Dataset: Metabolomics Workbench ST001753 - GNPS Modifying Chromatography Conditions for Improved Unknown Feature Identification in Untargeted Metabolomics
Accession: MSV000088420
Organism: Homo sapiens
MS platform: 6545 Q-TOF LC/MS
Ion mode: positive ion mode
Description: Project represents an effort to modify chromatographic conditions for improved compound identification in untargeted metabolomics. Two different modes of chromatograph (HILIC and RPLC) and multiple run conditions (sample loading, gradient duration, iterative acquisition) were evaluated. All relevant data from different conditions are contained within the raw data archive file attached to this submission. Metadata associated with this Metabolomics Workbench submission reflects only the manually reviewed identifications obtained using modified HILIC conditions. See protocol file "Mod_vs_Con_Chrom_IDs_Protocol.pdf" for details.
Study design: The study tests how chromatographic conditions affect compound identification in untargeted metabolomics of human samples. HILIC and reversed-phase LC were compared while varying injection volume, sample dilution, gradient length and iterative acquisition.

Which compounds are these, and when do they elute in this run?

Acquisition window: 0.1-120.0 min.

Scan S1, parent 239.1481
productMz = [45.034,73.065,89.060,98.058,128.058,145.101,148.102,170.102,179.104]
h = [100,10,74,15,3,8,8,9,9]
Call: C10H23O6+; most likely C10H22O6 as [M+H]+. No structure assigned. Likely class: Organooxygen compounds. Eluted at 53.02 min.
Ranked candidates for C10H22O6 [M+H]+: pentaethylene glycol, OCCOCCOCCOCCOCCO 30%; something else 70%
Peak formulas, by exact mass: 45.034: C2H5O+; 73.065: C4H9O+; 89.060: C4H9O2+

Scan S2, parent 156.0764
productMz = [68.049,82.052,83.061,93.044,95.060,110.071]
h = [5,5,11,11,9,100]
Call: Level 2: histidine | C6H9N3O2 | [M+H]+ | C(=O)(O)C(N)Cc1c[nH]cn1. Eluted at 38.83 min.
Peak formulas, by exact mass: 68.049: C4H6N+ (C2H4N2O2 lost); 83.061: C4H7N2+ (C2H3NO2 lost); 93.044: C5H5N2+ (CH5NO2 lost); 95.060: C5H7N2+ (CH3NO2 lost); 110.071: C5H8N3+ histidine immonium

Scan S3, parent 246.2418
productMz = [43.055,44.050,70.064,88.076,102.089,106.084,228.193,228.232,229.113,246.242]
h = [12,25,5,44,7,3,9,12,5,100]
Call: Composition C14H32NO2+; not identified further. Eluted at 38.71 min.
Peak formulas, by exact mass: 228.232: C14H30NO+ (H2O lost); 246.242: C14H32NO2+ precursor

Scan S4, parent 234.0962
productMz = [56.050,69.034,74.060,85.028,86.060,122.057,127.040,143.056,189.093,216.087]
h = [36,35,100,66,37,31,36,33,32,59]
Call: Composition C9H16NO6+; not identified further. Eluted at 36.89 min.
Peak formulas, by exact mass: 56.050: C3H6N+; 69.034: C4H5O+; 74.060: C3H8NO+; 85.028: C4H5O2+; 86.060: C4H8NO+; 216.087: C9H14NO5+ (H2O lost)

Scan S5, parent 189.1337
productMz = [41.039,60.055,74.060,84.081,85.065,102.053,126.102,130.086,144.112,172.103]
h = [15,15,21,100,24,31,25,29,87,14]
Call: C7H16N4O2, [M+H]+: Homoarginine or an isomer (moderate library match). N=C(N)NCCCCC(N)C(=O)O. Eluted at 43.97 min.
Peak formulas, by exact mass: 84.081: C5H10N+; 85.065: C5H9O+; 126.102: C6H12N3+ (CH5NO2 lost); 130.086: C6H12NO2+ (CH5N3 lost); 144.112: C6H14N3O+ (CH3NO lost)

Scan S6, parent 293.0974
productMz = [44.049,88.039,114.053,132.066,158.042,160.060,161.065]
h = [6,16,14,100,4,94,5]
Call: Neutral formula C10H16N2O8 ([M+H]+); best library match EDTA, SMILES O=C(O)CN(CCN(CC(=O)O)CC(=O)O)CC(=O)O. Eluted at 36.23 min.
Peak formulas, by exact mass: 88.039: C3H6NO2+; 132.066: C5H10NO3+; 160.060: C6H10NO4+

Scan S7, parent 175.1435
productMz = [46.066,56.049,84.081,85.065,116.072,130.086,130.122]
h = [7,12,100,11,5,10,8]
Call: Level 2: N6,N6-Dimethyllysine | C8H18N2O2 | [M+H]+ | CN(C)CCCCC(N)C(=O)O. Eluted at 41.85 min.
Peak formulas, by exact mass: 46.066: C2H8N+; 56.049: C3H6N+; 84.081: C5H10N+ (C3H9NO2 lost); 85.065: C5H9O+ (C3H10N2O lost); 130.086: C6H12NO2+ (C2H7N lost); 130.122: C7H16NO+ (CH3NO lost)

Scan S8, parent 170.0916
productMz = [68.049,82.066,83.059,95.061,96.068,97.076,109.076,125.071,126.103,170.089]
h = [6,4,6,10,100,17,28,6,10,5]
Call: C7H11N3O2, seen as [M+H]+. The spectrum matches 3-methylhistidine, Cn1cncc1CC(N)C(=O)O (MSI level 2). Compound class: Carboxylic acids and derivatives. Eluted at 41.83 min.
Peak formulas, by exact mass: 68.049: C4H6N+; 83.059: C4H7N2+ (C3H5NO2 lost); 95.061: C5H7N2+ (C2H5NO2 lost); 97.076: C5H9N2+ (C2H3NO2 lost); 109.076: C6H9N2+ (CH3NO2 lost); 125.071: C6H9N2O+ (CH3NO lost); 126.103: C6H12N3+ (CO2 lost)

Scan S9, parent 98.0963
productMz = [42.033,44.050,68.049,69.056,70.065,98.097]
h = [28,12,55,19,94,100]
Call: Composition C6H12N+; not identified further. Eluted at 43.35 min.
Ranked candidates: 1-methylpiperidin-3-ol, CN1CCCC(O)C1 as [M+H-H2O]+ 10%; 1-methyl-1-azoniabicyclo[3.1.0]hexane, C[N+]12CCCC1C2 as [M]+ 5%; 1-ethyl-3,4-dihydro-2H-pyrrol-1-ium, CC[N+]1=CCCC1 as [M]+ 3%; something else 82%
Peak formulas, by exact mass: 42.033: C2H4N+ (C4H8 lost); 44.050: C2H6N+ (C4H6 lost); 68.049: C4H6N+ (C2H6 lost); 70.065: C4H8N+ (C2H4 lost); 98.097: C6H12N+ precursor

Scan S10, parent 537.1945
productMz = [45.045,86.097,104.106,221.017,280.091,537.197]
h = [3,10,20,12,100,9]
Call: Composition C16H40N2NaO12P2+; not identified further. Likely class: Glycerophospholipids. Eluted at 35.29 min.
Peak formulas, by exact mass: 86.097: C5H12N+; 104.106: C5H14NO+; 280.091: C8H20NNaO6P+; 537.197: C16H40N2NaO12P2+ precursor

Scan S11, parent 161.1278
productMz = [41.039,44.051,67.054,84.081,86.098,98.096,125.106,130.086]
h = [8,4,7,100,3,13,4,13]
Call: [M+H]+, C7H16N2O2, N(C)CCCCC(N)C(=O)O, N-Methyllysine [level 2]. Eluted at 43.27 min.
Peak formulas, by exact mass: 67.054: C5H7+ (C2H10N2O2 lost); 84.081: C5H10N+ (C2H7NO2 lost); 98.096: C6H12N+ (CH5NO2 lost); 130.086: C6H12NO2+ (CH5N lost)

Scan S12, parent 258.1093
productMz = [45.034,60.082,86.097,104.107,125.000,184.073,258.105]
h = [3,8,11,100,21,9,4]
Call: Neutral formula C8H20NO6P ([M+H]+); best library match Glycero-3-phosphocholine, SMILES C[N+](C)(C)CCOP(=O)([O-])OCC(O)CO. Class: Glycerophospholipids. Eluted at 35.09 min.
Peak formulas, by exact mass: 45.034: C2H5O+; 86.097: C5H12N+; 104.107: C5H14NO+; 125.000: C2H6O4P+; 184.073: C5H15NO4P+ (C3H6O2 lost)

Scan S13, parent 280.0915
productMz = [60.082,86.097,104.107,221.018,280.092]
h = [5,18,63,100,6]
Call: C8H20NO6P, seen as [M+Na]+; assigned to Glycero-3-phosphocholine, C[N+](C)(C)CCOP(=O)([O-])OCC(O)CO. Likely class: Glycerophospholipids. Eluted at 35.21 min.
Ranked candidates for C8H20NO6P [M+Na]+: Glycero-3-phosphocholine, C[N+](C)(C)CCOP(=O)([O-])OCC(O)CO 98%; something else 2%
Peak formulas, by exact mass: 86.097: C5H12N+; 104.107: C5H14NO+ choline; 221.018: C5H11NaO6P+ (C3H9N lost); 280.092: C8H20NNaO6P+ precursor

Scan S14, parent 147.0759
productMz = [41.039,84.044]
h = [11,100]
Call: C5H10N2O3, seen as [M+H]+; assigned to Glutamine, NC(=O)CCC(N)C(=O)O. Eluted at 34.12 min.
Ranked candidates for C5H10N2O3 [M+H]+: Glutamine, NC(=O)CCC(N)C(=O)O 92%; something else 8%
Peak formulas, by exact mass: 41.039: C3H5+; 84.044: C4H6NO+ (CH5NO2 lost)

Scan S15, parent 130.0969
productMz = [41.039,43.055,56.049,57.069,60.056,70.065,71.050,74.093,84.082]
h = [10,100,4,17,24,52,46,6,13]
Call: C5H12N3O+; most likely C5H11N3O as [M+H]+. No structure assigned. Eluted at 45.29 min.
Ranked candidates: 4-guanidinobutanal, N=C(N)NCCCC=O as [M+H]+ 34%; 1-(diaminomethylidene)pyrrolidin-1-ium-2-ol, NC(N)=[N+]1CCCC1O as [M+H]+ 11%; something else 55%
Peak formulas, by exact mass: 41.039: C3H5+ (C2H7N3O lost); 43.055: C3H7+ (C2H5N3O lost); 57.069: C4H9+ (CH3N3O lost); 70.065: C4H8N+ (CH4N2O lost); 71.050: C4H7O+ (CH5N3 lost)

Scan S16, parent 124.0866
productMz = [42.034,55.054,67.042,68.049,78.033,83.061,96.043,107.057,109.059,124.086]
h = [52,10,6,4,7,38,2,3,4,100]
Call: Level 3: related to the [M+H]+ ion of 2,3,5-Trimethylpyrazine, Cc1cnc(C)c(C)n1, with +N -CH (+0.9952 Da). 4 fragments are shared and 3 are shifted. Ion C6H10N3+, neutral C6H9N3. Treat the relationship as a lead only. Eluted at 45.97 min.
Peak formulas, by exact mass: 42.034: C2H4N+ (C4H6N2 lost); 55.054: C4H7+ (C2H3N3 lost); 78.033: C5H4N+ (CH6N2 lost); 83.061: C4H7N2+ (C2H3N lost); 124.086: C6H10N3+ precursor

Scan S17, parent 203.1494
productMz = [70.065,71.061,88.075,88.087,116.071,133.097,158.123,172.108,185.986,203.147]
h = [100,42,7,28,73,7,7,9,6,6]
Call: Neutral formula C8H18N4O2 ([M+H]+); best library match Symmetric dimethylarginine, SMILES CN=C(NC)NCCCC(N)C(=O)O. Belongs to Organic acids and derivatives > Carboxylic acids and derivatives. Eluted at 38.74 min.
Peak formulas, by exact mass: 70.065: C4H8N+; 71.061: C3H7N2+; 88.075: C4H10NO+; 88.087: C3H10N3+; 116.071: C5H10NO2+ (C3H9N3 lost); 133.097: C5H13N2O2+ (C3H6N2 lost); 172.108: C7H14N3O2+ (CH5N lost)

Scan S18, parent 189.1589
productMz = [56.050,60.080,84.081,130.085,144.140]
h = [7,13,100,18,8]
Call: Level 2: Nepsilon,nepsilon,nepsilon-trimethyllysine | C9H20N2O2 | [M+H]+ | C[N+](C)(C)CCCCC(N)C(=O)[O-]. Eluted at 42.93 min.
Peak formulas, by exact mass: 56.050: C3H6N+; 60.080: C3H10N+ protonated trimethylamine; 84.081: C5H10N+

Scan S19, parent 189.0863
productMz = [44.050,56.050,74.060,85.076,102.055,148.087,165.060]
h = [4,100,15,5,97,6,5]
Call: C7H13N2O4+; most likely C7H12N2O4 as [M+H]+. No structure assigned. Likely class: Carboxylic acids and derivatives. Eluted at 38.95 min.
Peak formulas, by exact mass: 56.050: C3H6N+; 74.060: C3H8NO+; 85.076: C4H9N2+; 102.055: C4H8NO2+ (C3H5NO2 lost)

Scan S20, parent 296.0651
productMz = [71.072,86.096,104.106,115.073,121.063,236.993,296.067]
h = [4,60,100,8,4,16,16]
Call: C8H20NO6P, seen as [M+K]+; assigned to Glycero-3-phosphocholine, C[N+](C)(C)CCOP(=O)([O-])OCC(O)CO. Eluted at 35.25 min.
Ranked candidates for C8H20NO6P [M+K]+: Glycero-3-phosphocholine, C[N+](C)(C)CCOP(=O)([O-])OCC(O)CO 94%; something else 6%
Peak formulas, by exact mass: 86.096: C5H12N+; 104.106: C5H14NO+ choline; 236.993: C5H11KO6P+ (C3H9N lost); 296.067: C8H20KNO6P+ precursor

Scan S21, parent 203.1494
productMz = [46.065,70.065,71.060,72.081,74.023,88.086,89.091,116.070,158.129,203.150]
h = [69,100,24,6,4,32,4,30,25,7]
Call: C8H19N4O2+; most likely C8H18N4O2 as [M+H]+. No structure assigned. Eluted at 39.41 min.
Peak formulas, by exact mass: 46.065: C2H8N+; 70.065: C4H8N+; 71.060: C3H7N2+; 72.081: C4H10N+; 74.023: C2H4NO2+; 88.086: C3H10N3+; 116.070: C5H10NO2+ (C3H9N3 lost); 158.129: C7H16N3O+ (CH3NO lost); 203.150: C8H19N4O2+ precursor

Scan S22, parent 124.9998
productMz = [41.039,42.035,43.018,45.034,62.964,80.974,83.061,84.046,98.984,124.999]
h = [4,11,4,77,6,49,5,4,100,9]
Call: Composition C2H6O4P+; not identified further. Possibly formed in the source. Eluted at 35.26 min.
Peak formulas, by exact mass: 43.018: C2H3O+ (H3O3P lost); 45.034: C2H5O+ (HPO3 lost); 80.974: H2O3P+ (C2H4O lost); 98.984: H4O4P+ (C2H2 lost); 124.999: C2H6O4P+ precursor

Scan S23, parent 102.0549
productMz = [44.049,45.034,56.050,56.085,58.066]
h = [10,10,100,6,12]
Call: C4H8NO2+; most likely C4H7NO2 as [M+H]+. No structure assigned. Eluted at 39.13 min.
Ranked candidates for C4H7NO2 [M+H]+: Homoserine lactone, NC1CCOC1=O 11%; something else 89%
Peak formulas, by exact mass: 44.049: C2H6N+ (C2H2O2 lost); 45.034: C2H5O+ (C2H3NO lost); 56.050: C3H6N+ (CH2O2 lost); 58.066: C3H8N+ (CO2 lost)

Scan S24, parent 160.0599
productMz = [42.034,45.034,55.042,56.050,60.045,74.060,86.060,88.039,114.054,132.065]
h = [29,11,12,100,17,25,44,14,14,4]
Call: Composition C6H10NO4+; not identified further. Eluted at 53.21 min.
Peak formulas, by exact mass: 42.034: C2H4N+; 45.034: C2H5O+; 56.050: C3H6N+; 60.045: C2H6NO+; 74.060: C3H8NO+ (C3H2O3 lost); 86.060: C4H8NO+ (C2H2O3 lost); 88.039: C3H6NO2+ (C3H4O2 lost); 114.054: C5H8NO2+ (CH2O2 lost); 132.065: C5H10NO3+ (CO lost)

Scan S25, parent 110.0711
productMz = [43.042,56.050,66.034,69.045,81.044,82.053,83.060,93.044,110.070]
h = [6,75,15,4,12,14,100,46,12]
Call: Composition C5H8N3+; not identified further. Eluted at 38.81 min.
Peak formulas, by exact mass: 56.050: C3H6N+ (C2H2N2 lost); 66.034: C4H4N+ (CH4N2 lost); 81.044: C4H5N2+ (CH3N lost); 83.060: C4H7N2+ (HCN lost); 93.044: C5H5N2+ (NH3 lost); 110.070: C5H8N3+ precursor

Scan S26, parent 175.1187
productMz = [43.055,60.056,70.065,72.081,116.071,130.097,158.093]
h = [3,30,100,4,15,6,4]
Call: Neutral formula C6H14N4O2 ([M+H]+); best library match Arginine, SMILES N=C(N)NCCCC(N)C(=O)O. Eluted at 45.16 min.
Peak formulas, by exact mass: 70.065: C4H8N+; 72.081: C4H10N+; 116.071: C5H10NO2+ (CH5N3 lost); 130.097: C5H12N3O+ (CH3NO lost)

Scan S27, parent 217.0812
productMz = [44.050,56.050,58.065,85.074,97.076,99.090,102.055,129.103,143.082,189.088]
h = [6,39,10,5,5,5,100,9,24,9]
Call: C8H13N2O5+; most likely C8H12N2O5 as [M+H]+. No structure assigned. Likely class: Carboxylic acids and derivatives. Eluted at 39.45 min.
Ranked candidates: 2-[4-(carboxymethyl)-3-oxopiperazin-1-yl]acetic acid, O=C(O)CN1CCN(CC(=O)O)C(=O)C1 as [M+H]+ 39%; Ethylenediaminetriacetic acid, O=C(O)CNCCN(CC(=O)O)CC(=O)O as [M+H-H2O]+ 10%; something else 51%
Peak formulas, by exact mass: 44.050: C2H6N+; 56.050: C3H6N+; 58.065: C3H8N+; 97.076: C5H9N2+; 102.055: C4H8NO2+; 129.103: C6H13N2O+ (C2O4 lost); 143.082: C6H11N2O2+ (C2H2O3 lost)

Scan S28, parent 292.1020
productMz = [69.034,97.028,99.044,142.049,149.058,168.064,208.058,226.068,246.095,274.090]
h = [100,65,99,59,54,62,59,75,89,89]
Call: Composition C11H18NO8+; not identified further. Eluted at 44.92 min.
Peak formulas, by exact mass: 69.034: C4H5O+; 97.028: C5H5O2+; 99.044: C5H7O2+; 142.049: C6H8NO3+; 246.095: C10H16NO6+ (CH2O2 lost); 274.090: C11H16NO7+ (H2O lost)

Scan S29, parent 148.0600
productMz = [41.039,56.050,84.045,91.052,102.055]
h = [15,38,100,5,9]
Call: C5H9NO4, seen as [M+H]+; assigned to glutamic acid, NC(CCC(=O)O)C(=O)O. Likely class: Carboxylic acids and derivatives. Eluted at 38.43 min.
Ranked candidates for C5H9NO4 [M+H]+: glutamic acid, NC(CCC(=O)O)C(=O)O 93%; something else 7%
Peak formulas, by exact mass: 41.039: C3H5+; 56.050: C3H6N+ (C2H4O4 lost); 84.045: C4H6NO+ (CH2O2 + H2O lost); 102.055: C4H8NO2+ (CH2O2 lost)

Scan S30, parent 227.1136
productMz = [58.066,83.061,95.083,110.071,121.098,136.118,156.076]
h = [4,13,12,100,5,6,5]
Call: C9H15N4O3+; most likely C9H14N4O3 as [M+H]+. No structure assigned. Likely class: Carboxylic acids and derivatives. Eluted at 40.67 min.
Peak formulas, by exact mass: 58.066: C3H8N+; 83.061: C4H7N2+; 110.071: C5H8N3+; 156.076: C6H10N3O2+ (C3H5NO lost)

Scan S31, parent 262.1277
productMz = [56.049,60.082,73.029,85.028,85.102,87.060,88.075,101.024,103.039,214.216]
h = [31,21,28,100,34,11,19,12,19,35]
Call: CAR 4:1;O2, C11H19NO6, [M+H]+; acylcarnitine by its class-specific fragments. Eluted at 30.19 min.
Peak formulas, by exact mass: 56.049: C3H6N+; 60.082: C3H10N+; 73.029: C3H5O2+; 85.028: C4H5O2+; 85.102: C6H13+; 88.075: C4H10NO+; 101.024: C4H5O3+; 103.039: C4H7O3+
